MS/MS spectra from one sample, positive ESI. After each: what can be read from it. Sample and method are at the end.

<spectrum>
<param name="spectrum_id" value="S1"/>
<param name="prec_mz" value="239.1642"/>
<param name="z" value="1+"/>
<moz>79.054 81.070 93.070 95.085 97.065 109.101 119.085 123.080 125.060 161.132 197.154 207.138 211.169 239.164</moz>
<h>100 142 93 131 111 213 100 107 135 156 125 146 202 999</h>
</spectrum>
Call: Ion formula C14H23O3+; adduct and structure open. (p = 1.00). RT 8.6 min.
Peak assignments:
m/z 239.164 C14H23O3+ (precursor)
m/z 211.169 C13H23O2+ (loss of CO)
m/z 207.138 C13H19O2+ (loss of CH4O)
m/z 197.154 C12H21O2+ (loss of C2H2O)
m/z 161.132 C12H17+ (loss of C2H6O3)
m/z 125.060 C7H9O2+
m/z 123.080 C8H11O+
m/z 119.085 C9H11+
m/z 109.101 C8H13+
m/z 97.065 C6H9O+
m/z 95.085 C7H11+
m/z 93.070 C7H9+
m/z 81.070 C6H9+
m/z 79.054 C6H7+

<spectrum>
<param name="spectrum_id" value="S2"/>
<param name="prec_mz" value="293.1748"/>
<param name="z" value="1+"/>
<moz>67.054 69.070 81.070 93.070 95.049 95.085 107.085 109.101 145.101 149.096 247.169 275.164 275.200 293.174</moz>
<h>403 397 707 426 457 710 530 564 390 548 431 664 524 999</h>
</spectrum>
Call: Ion formula C17H25O4+; adduct and structure open. (p = 0.99). RT 8.6 min.
Peak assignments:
m/z 293.174 C17H25O4+ (precursor)
m/z 275.164 C17H23O3+ (loss of H2O)
m/z 247.169 C16H23O2+ (loss of CH2O2)
m/z 149.096 C10H13O+
m/z 145.101 C11H13+
m/z 109.101 C8H13+
m/z 107.085 C8H11+
m/z 95.085 C7H11+
m/z 95.049 C6H7O+
m/z 93.070 C7H9+
m/z 81.070 C6H9+
m/z 69.070 C5H9+
m/z 67.054 C5H7+

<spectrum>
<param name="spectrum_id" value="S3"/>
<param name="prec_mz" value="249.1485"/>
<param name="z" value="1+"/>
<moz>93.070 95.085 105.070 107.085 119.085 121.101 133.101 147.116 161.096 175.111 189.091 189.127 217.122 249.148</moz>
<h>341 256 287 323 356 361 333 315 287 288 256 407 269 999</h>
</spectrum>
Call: Ion formula C15H21O3+; adduct and structure open. (p = 1.00). RT 8.6 min.
Peak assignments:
m/z 249.148 C15H21O3+ (precursor)
m/z 217.122 C14H17O2+ (loss of CH4O)
m/z 189.127 C13H17O+ (loss of C2H4O2)
m/z 189.091 C12H13O2+ (loss of C3H8O)
m/z 175.111 C12H15O+ (loss of C3H6O2)
m/z 161.096 C11H13O+ (loss of C4H8O2)
m/z 147.116 C11H15+
m/z 133.101 C10H13+
m/z 121.101 C9H13+
m/z 119.085 C9H11+
m/z 107.085 C8H11+
m/z 105.070 C8H9+
m/z 95.085 C7H11+
m/z 93.070 C7H9+

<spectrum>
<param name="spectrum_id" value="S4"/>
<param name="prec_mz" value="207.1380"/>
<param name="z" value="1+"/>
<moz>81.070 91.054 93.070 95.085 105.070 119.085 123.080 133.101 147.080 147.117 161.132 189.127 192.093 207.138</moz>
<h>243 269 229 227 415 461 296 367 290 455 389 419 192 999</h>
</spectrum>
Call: Ion formula C13H19O2+; adduct and structure open. (p = 1.00). RT 8.6 min.
Peak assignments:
m/z 207.138 C13H19O2+ (precursor)
m/z 189.127 C13H17O+ (loss of H2O)
m/z 161.132 C12H17+ (loss of CH2O2)
m/z 147.117 C11H15+ (loss of C2H4O2)
m/z 147.080 C10H11O+ (loss of C3H8O)
m/z 133.101 C10H13+ (loss of C3H6O2)
m/z 123.080 C8H11O+ (loss of C5H8O)
m/z 119.085 C9H11+ (loss of C4H8O2)
m/z 105.070 C8H9+
m/z 95.085 C7H11+
m/z 93.070 C7H9+
m/z 91.054 C7H7+
m/z 81.070 C6H9+

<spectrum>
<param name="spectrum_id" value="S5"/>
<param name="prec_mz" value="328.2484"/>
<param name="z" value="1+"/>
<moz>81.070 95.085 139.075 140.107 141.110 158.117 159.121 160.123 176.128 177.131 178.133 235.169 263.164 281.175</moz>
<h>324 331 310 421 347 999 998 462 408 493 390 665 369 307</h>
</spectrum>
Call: Ion formula C18H34NO4+; adduct and structure open. (p = 0.98). RT 8.6 min.
Peak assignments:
m/z 235.169 C15H23O2+ (loss of C3H11NO2)
m/z 176.128 C8H18NO3+
m/z 158.117 C8H16NO2+
m/z 139.075 C8H11O2+
m/z 95.085 C7H11+
m/z 81.070 C6H9+

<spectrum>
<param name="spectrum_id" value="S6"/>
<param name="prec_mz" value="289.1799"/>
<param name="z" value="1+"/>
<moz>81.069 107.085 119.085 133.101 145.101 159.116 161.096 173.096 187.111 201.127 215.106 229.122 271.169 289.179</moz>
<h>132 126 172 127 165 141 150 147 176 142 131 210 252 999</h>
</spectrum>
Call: Ion formula C18H25O3+; adduct and structure open. (p = 0.99). RT 8.6 min.
Ranked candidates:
CCC=CCC1=C(C=CC(O)CCCCC(=O)O)CCC1=O as [M+H-H2O]+ 0.04
CCC1C=CC(=O)C1C=CC(O)CC=CCCCCC(=O)O as [M+H-H2O]+ 0.03
CCC=CCC1C(=O)C=CC1C=C=CCCCCC(=O)O as [M+H]+ 0.03
not listed 0.90
Peak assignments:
m/z 289.179 C18H25O3+ (precursor)
m/z 271.169 C18H23O2+ (loss of H2O)
m/z 229.122 C15H17O2+ (loss of C3H8O)
m/z 215.106 C14H15O2+ (loss of C4H10O)
m/z 201.127 C14H17O+ (loss of C4H8O2)
m/z 187.111 C13H15O+
m/z 173.096 C12H13O+
m/z 161.096 C11H13O+
m/z 159.116 C12H15+
m/z 145.101 C11H13+
m/z 133.101 C10H13+
m/z 119.085 C9H11+
m/z 107.085 C8H11+
m/z 81.069 C6H9+

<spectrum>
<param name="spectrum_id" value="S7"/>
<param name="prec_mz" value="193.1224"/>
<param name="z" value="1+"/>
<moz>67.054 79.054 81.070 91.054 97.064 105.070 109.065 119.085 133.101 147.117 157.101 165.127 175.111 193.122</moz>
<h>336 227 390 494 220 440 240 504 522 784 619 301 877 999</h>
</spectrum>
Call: Ion formula C12H17O2+; adduct and structure open. (p = 1.00). RT 8.6 min.
Peak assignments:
m/z 193.122 C12H17O2+ (precursor)
m/z 175.111 C12H15O+ (loss of H2O)
m/z 165.127 C11H17O+ (loss of CO)
m/z 157.101 C12H13+ (loss of 2 H2O)
m/z 147.117 C11H15+ (loss of CH2O2)
m/z 133.101 C10H13+ (loss of C2H4O2)
m/z 119.085 C9H11+ (loss of C3H6O2)
m/z 109.065 C7H9O+ (loss of C5H8O)
m/z 105.070 C8H9+ (loss of C4H8O2)
m/z 97.064 C6H9O+ (loss of C6H8O)
m/z 91.054 C7H7+
m/z 81.070 C6H9+
m/z 79.054 C6H7+
m/z 67.054 C5H7+

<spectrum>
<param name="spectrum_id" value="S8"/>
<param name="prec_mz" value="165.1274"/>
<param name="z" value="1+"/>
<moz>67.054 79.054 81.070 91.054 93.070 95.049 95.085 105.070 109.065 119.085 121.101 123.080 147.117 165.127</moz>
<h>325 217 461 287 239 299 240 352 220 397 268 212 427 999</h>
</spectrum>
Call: Ion formula C11H17O+; adduct and structure open. Class: Organooxygen compounds. Possibly formed in the source. (p = 1.00). RT 8.6 min.
Peak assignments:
m/z 165.127 C11H17O+ (precursor)
m/z 147.117 C11H15+ (loss of H2O)
m/z 123.080 C8H11O+ (loss of C3H6)
m/z 121.101 C9H13+ (loss of C2H4O)
m/z 119.085 C9H11+ (loss of C2H6O)
m/z 109.065 C7H9O+ (loss of C4H8)
m/z 105.070 C8H9+ (loss of C3H8O)
m/z 95.085 C7H11+ (loss of C4H6O)
m/z 95.049 C6H7O+ (loss of C5H10)
m/z 93.070 C7H9+ (loss of C4H8O)
m/z 91.054 C7H7+ (loss of C4H10O)
m/z 81.070 C6H9+ (loss of C5H8O)
m/z 79.054 C6H7+ (loss of C5H10O)
m/z 67.054 C5H7+ (loss of C6H10O)

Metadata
Instrument: Orbitrap Fusion Lumos
Run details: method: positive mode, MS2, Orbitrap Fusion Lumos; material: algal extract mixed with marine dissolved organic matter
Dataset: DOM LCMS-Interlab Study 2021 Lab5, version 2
